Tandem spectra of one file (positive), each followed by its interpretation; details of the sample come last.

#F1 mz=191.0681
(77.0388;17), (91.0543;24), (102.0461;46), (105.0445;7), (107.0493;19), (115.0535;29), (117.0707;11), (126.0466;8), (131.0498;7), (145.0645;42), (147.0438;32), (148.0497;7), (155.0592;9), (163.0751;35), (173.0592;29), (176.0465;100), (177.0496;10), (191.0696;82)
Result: The ion is C11H11O3+. Observed at 6.2 min.
Peak assignments: 77.0388: C6H5+; 91.0543: C7H7+; 102.0461: C8H6+•; 107.0493: C7H7O+; 115.0535: C9H7+; 117.0707: C9H9+; 131.0498: C9H7O+; 145.0645: C10H9O+; 147.0438: C9H7O2+; 163.0751: C10H11O2+; 173.0592: C11H9O2+; 176.0465: C10H8O3+•; 191.0696: precursor

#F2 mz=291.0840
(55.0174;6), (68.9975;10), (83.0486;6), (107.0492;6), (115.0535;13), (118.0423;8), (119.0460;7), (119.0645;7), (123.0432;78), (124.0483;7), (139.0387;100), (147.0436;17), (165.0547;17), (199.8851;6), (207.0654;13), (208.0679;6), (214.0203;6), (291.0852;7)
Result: C15H14O6, [M+H]+: epicatechin or an isomer (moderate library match). C1(c2ccc(O)c(O)c2)Oc2cc(O)cc(O)c2CC1O Alternative with the same formula: 3`,4,4`,5,7-Pentahydroxyflavan (Oc1cc(O)c2c(c1)OC(c1ccc(O)c(O)c1)CC2O). (Phenylpropanoids and polyketides / Flavonoids). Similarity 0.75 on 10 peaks. Observed at 5.4 min.
Peak assignments: 123.0432: C7H7O2+; 139.0387: C7H7O3+; 147.0436: C9H7O2+; 165.0547: C9H9O3+; 207.0654: C11H11O4+; 291.0852: precursor

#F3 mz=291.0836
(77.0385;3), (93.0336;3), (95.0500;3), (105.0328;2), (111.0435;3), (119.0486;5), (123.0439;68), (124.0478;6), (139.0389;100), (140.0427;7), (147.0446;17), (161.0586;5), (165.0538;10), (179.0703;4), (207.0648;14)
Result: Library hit: epicatechin; C15H14O6; [M+H]+; Oc1cc(O)c2c(c1)OC(c1ccc(O)c(O)c1)C(O)C2. The isomer 3`,4,4`,5,7-Pentahydroxyflavan (Oc1cc(O)c2c(c1)OC(c1ccc(O)c(O)c1)CC2O) fits about as well. (Flavonoids). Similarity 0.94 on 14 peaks. Observed at 5.5 min.
Peak assignments: 95.0500: C6H7O+; 119.0486: C8H7O+; 123.0439: C7H7O2+; 139.0389: C7H7O3+; 147.0446: C9H7O2+; 161.0586: C10H9O2+; 165.0538: C9H9O3+; 179.0703: C10H11O3+; 207.0648: C11H11O4+

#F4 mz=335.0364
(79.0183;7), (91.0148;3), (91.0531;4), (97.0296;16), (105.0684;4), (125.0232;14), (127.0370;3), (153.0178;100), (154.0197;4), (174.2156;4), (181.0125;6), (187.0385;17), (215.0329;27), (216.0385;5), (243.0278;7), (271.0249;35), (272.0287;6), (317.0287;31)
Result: C15H11O9+; most likely C15H10O9 as [M+H]+. No structure assigned. Observed at 6.4 min.
Peak assignments: 79.0183: C5H3O+; 91.0531: C7H7+; 125.0232: C6H5O3+; 153.0178: C7H5O4+; 181.0125: C8H5O5+; 187.0385: C11H7O3+; 215.0329: C12H7O4+; 243.0278: C13H7O5+; 317.0287: C15H9O8+

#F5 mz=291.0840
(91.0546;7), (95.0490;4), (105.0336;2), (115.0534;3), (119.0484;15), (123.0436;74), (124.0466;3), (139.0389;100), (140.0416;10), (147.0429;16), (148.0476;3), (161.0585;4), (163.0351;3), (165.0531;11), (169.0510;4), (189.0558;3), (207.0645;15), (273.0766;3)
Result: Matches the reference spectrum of epicatechin. Formula C15H14O6, ion [M+H]+, structure Oc1cc(O)c2c(c1)OC(c1ccc(O)c(O)c1)C(O)C2. The isomer 3`,4,4`,5,7-Pentahydroxyflavan (Oc1cc(O)c2c(c1)OC(c1ccc(O)c(O)c1)CC2O) fits about as well. Compound class: Phenylpropanoids and polyketides > Flavonoids. Observed at 5.4 min.
Peak assignments: 91.0546: C7H7+; 95.0490: C6H7O+; 105.0336: C7H5O+; 115.0534: C9H7+; 119.0484: C8H7O+; 123.0436: C7H7O2+; 139.0389: C7H7O3+; 147.0429: C9H7O2+; 161.0585: C10H9O2+; 165.0531: C9H9O3+; 207.0645: C11H11O4+; 273.0766: C15H13O5+

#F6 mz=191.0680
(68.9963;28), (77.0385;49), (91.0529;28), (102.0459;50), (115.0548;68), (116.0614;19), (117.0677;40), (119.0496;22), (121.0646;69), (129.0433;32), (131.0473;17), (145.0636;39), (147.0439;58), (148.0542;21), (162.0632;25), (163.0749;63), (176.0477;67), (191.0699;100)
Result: C11H11O3+; most likely C11H10O3 as [M+H]+. No structure assigned. Observed at 7.2 min.
Peak assignments: 68.9963: C3HO2+; 77.0385: C6H5+; 91.0529: C7H7+; 102.0459: C8H6+•; 115.0548: C9H7+; 116.0614: C9H8+•; 119.0496: C8H7O+; 121.0646: C8H9O+; 145.0636: C10H9O+; 147.0439: C9H7O2+; 163.0749: C10H11O2+; 176.0477: C10H8O3+•; 191.0699: precursor

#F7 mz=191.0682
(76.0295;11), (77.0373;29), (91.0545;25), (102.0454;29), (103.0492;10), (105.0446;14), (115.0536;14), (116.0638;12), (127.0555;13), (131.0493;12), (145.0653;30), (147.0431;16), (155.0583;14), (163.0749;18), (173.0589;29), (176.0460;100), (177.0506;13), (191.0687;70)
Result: The ion is C11H11O3+. Observed at 6.2 min.
Peak assignments: 76.0295: C6H4+•; 77.0373: C6H5+; 91.0545: C7H7+; 102.0454: C8H6+•; 115.0536: C9H7+; 131.0493: C9H7O+; 145.0653: C10H9O+; 147.0431: C9H7O2+; 163.0749: C10H11O2+; 173.0589: C11H9O2+; 176.0460: C10H8O3+•; 191.0687: precursor

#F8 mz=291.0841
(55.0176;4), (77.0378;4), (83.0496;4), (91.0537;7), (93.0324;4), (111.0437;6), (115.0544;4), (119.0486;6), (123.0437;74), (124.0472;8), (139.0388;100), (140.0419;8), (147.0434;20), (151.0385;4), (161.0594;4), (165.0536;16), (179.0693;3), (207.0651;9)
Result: Level 2: epicatechin | C15H14O6 | [M+H]+ | C1(O)Cc2c(O)cc(O)cc2OC1c1ccc(O)c(O)c1 Could also be 3`,4,4`,5,7-Pentahydroxyflavan (Oc1cc(O)c2c(c1)OC(c1ccc(O)c(O)c1)CC2O). Belongs to Phenylpropanoids and polyketides > Flavonoids. Observed at 5.5 min.
Peak assignments: 55.0176: C3H3O+; 83.0496: C5H7O+; 91.0537: C7H7+; 93.0324: C6H5O+; 111.0437: C6H7O2+; 115.0544: C9H7+; 119.0486: C8H7O+; 123.0437: C7H7O2+; 139.0388: C7H7O3+; 147.0434: C9H7O2+; 151.0385: C8H7O3+; 161.0594: C10H9O2+; 165.0536: C9H9O3+; 179.0693: C10H11O3+; 207.0651: C11H11O4+

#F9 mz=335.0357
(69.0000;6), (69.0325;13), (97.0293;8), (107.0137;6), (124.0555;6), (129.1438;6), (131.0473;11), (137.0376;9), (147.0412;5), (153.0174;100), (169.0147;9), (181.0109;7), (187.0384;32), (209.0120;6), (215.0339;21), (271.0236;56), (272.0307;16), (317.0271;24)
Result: C15H11O9+; most likely C15H10O9 as [M+H]+. No structure assigned. Observed at 6.3 min.
Peak assignments: 69.0325: C4H5O+; 97.0293: C5H5O2+; 153.0174: C7H5O4+; 187.0384: C11H7O3+; 215.0339: C12H7O4+; 272.0307: C14H8O6+•; 317.0271: C15H9O8+

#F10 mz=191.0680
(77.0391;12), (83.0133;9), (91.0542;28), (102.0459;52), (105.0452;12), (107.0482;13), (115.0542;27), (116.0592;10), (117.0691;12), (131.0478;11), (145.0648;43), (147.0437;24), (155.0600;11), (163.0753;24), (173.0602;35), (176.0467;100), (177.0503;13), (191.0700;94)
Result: The ion is C11H11O3+. Observed at 6.2 min.
Peak assignments: 77.0391: C6H5+; 83.0133: C4H3O2+; 91.0542: C7H7+; 102.0459: C8H6+•; 107.0482: C7H7O+; 115.0542: C9H7+; 117.0691: C9H9+; 131.0478: C9H7O+; 145.0648: C10H9O+; 147.0437: C9H7O2+; 163.0753: C10H11O2+; 173.0602: C11H9O2+; 176.0467: C10H8O3+•; 191.0700: precursor

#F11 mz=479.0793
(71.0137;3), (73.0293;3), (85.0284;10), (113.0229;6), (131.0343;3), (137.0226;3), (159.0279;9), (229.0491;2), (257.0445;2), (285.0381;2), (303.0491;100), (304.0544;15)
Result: [M+H]+, C21H18O13, c1(O)cc(O)c2c(=O)c(OC3OC(C(=O)O)C(O)C(O)C3O)c(-c3ccc(O)c(O)c3)oc2c1, Quercetin-3-O-glucuronide [level 2] A positional isomer or stereoisomer could give the same spectrum. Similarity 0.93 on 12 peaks. Observed at 7.1 min.
Peak assignments: 71.0137: C3H3O2+; 73.0293: C3H5O2+; 85.0284: C4H5O2+; 113.0229: C5H5O3+; 131.0343: C5H7O4+; 137.0226: C7H5O3+; 159.0279: C6H7O5+; 229.0491: C13H9O4+; 257.0445: C14H9O5+; 285.0381: C15H9O6+; 303.0491: C15H11O7+

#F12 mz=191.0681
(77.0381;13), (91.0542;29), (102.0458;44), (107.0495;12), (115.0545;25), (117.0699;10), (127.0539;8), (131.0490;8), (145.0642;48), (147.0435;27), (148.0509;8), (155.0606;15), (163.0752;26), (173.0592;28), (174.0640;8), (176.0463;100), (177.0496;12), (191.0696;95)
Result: The ion is C11H11O3+. Observed at 6.2 min.
Peak assignments: 77.0381: C6H5+; 91.0542: C7H7+; 102.0458: C8H6+•; 107.0495: C7H7O+; 115.0545: C9H7+; 117.0699: C9H9+; 127.0539: C10H7+; 131.0490: C9H7O+; 145.0642: C10H9O+; 147.0435: C9H7O2+; 163.0752: C10H11O2+; 173.0592: C11H9O2+; 176.0463: C10H8O3+•; 191.0696: precursor

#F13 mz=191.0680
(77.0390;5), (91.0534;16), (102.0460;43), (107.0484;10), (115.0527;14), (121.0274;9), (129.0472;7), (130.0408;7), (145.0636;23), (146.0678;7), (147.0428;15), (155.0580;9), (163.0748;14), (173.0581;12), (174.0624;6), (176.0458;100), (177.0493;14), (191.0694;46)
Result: C11H11O3+; most likely C11H10O3 as [M+H]+. No structure assigned. Observed at 6.2 min.
Peak assignments: 77.0390: C6H5+; 91.0534: C7H7+; 102.0460: C8H6+•; 107.0484: C7H7O+; 121.0274: C7H5O2+; 145.0636: C10H9O+; 147.0428: C9H7O2+; 163.0748: C10H11O2+; 173.0581: C11H9O2+; 176.0458: C10H8O3+•; 191.0694: precursor

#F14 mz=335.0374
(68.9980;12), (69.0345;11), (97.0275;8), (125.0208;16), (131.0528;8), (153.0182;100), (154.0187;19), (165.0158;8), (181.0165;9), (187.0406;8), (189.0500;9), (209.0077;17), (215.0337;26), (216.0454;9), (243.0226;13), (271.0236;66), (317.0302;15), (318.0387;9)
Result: C15H11O9+; most likely C15H10O9 as [M+H]+. No structure assigned. Observed at 6.3 min.
Peak assignments: 68.9980: C3HO2+; 69.0345: C4H5O+; 97.0275: C5H5O2+; 153.0182: C7H5O4+; 209.0077: C9H5O6+; 215.0337: C12H7O4+; 317.0302: C15H9O8+

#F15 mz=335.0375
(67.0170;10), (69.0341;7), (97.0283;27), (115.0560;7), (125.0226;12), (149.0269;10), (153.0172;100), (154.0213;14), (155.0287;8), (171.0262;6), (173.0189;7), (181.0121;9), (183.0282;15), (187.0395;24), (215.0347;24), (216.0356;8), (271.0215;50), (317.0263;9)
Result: C15H11O9+; most likely C15H10O9 as [M+H]+. No structure assigned. Observed at 6.3 min.
Peak assignments: 67.0170: C4H3O+; 69.0341: C4H5O+; 97.0283: C5H5O2+; 125.0226: C6H5O3+; 153.0172: C7H5O4+; 181.0121: C8H5O5+; 183.0282: C8H7O5+; 187.0395: C11H7O3+; 215.0347: C12H7O4+; 317.0263: C15H9O8+

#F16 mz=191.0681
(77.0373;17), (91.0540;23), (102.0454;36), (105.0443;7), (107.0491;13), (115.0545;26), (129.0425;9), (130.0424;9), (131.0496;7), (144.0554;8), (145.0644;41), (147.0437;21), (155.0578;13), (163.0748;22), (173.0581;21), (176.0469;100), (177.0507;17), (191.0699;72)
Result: The ion is C11H11O3+. Observed at 6.2 min.
Peak assignments: 77.0373: C6H5+; 91.0540: C7H7+; 102.0454: C8H6+•; 107.0491: C7H7O+; 115.0545: C9H7+; 131.0496: C9H7O+; 145.0644: C10H9O+; 147.0437: C9H7O2+; 163.0748: C10H11O2+; 173.0581: C11H9O2+; 176.0469: C10H8O3+•; 191.0699: precursor

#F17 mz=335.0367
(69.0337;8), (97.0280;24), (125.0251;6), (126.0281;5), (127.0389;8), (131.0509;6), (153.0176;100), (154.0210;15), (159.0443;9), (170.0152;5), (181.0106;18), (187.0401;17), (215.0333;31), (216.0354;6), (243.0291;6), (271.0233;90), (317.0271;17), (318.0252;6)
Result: C15H11O9+; most likely C15H10O9 as [M+H]+. No structure assigned. Observed at 6.4 min.
Peak assignments: 69.0337: C4H5O+; 97.0280: C5H5O2+; 153.0176: C7H5O4+; 159.0443: C10H7O2+; 215.0333: C12H7O4+; 243.0291: C13H7O5+; 317.0271: C15H9O8+

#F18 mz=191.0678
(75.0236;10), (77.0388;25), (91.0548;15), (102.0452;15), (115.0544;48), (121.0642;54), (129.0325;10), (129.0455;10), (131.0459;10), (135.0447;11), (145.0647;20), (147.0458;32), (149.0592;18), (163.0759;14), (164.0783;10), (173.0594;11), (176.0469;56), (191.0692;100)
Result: C11H11O3+; most likely C11H10O3 as [M+H]+. No structure assigned. Observed at 7.2 min.
Peak assignments: 77.0388: C6H5+; 91.0548: C7H7+; 102.0452: C8H6+•; 115.0544: C9H7+; 121.0642: C8H9O+; 129.0325: C9H5O+; 135.0447: C8H7O2+; 145.0647: C10H9O+; 149.0592: C9H9O2+; 163.0759: C10H11O2+; 173.0594: C11H9O2+; 176.0469: C10H8O3+•; 191.0692: precursor

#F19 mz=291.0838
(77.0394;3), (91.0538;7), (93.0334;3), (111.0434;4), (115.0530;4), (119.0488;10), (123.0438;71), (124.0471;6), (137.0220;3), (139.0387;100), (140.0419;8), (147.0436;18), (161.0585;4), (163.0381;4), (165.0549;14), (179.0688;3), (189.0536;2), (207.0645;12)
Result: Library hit: epicatechin; C15H14O6; [M+H]+; Oc1cc(O)c2c(c1)OC(c1ccc(O)c(O)c1)C(O)C2. Alternative with the same formula: 3`,4,4`,5,7-Pentahydroxyflavan (Oc1cc(O)c2c(c1)OC(c1ccc(O)c(O)c1)CC2O). Compound class: Flavonoids. Observed at 5.5 min.
Peak assignments: 91.0538: C7H7+; 93.0334: C6H5O+; 111.0434: C6H7O2+; 115.0530: C9H7+; 119.0488: C8H7O+; 123.0438: C7H7O2+; 137.0220: C7H5O3+; 139.0387: C7H7O3+; 147.0436: C9H7O2+; 161.0585: C10H9O2+; 163.0381: C9H7O3+; 165.0549: C9H9O3+; 179.0688: C10H11O3+; 189.0536: C11H9O3+; 207.0645: C11H11O4+

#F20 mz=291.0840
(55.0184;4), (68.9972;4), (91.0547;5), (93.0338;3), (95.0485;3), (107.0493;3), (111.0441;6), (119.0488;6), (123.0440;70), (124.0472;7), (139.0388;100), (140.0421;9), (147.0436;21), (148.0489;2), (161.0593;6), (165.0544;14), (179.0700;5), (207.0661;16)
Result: Level 2: epicatechin | C15H14O6 | [M+H]+ | c1(O)cc(C2Oc3cc(O)cc(O)c3CC2O)ccc1O Ambiguous: 3`,4,4`,5,7-Pentahydroxyflavan (Oc1cc(O)c2c(c1)OC(c1ccc(O)c(O)c1)CC2O) fits too. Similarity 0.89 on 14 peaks. Observed at 5.5 min.
Peak assignments: 95.0485: C6H7O+; 119.0488: C8H7O+; 123.0440: C7H7O2+; 139.0388: C7H7O3+; 147.0436: C9H7O2+; 161.0593: C10H9O2+; 165.0544: C9H9O3+; 179.0700: C10H11O3+; 207.0661: C11H11O4+

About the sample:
Species: Nepenthes x ventrata
Instrument: Bruker Daltonics maXis series
Study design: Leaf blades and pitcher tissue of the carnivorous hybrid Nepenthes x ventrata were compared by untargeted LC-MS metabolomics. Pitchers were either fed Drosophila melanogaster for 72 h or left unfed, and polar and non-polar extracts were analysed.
Sample metadata: method: diluted 1:10 injection, positive mode; material: pitcher tissue; extract: polar (methanol buffer); treatment: fed Drosophila melanogaster; time: 72 h
Data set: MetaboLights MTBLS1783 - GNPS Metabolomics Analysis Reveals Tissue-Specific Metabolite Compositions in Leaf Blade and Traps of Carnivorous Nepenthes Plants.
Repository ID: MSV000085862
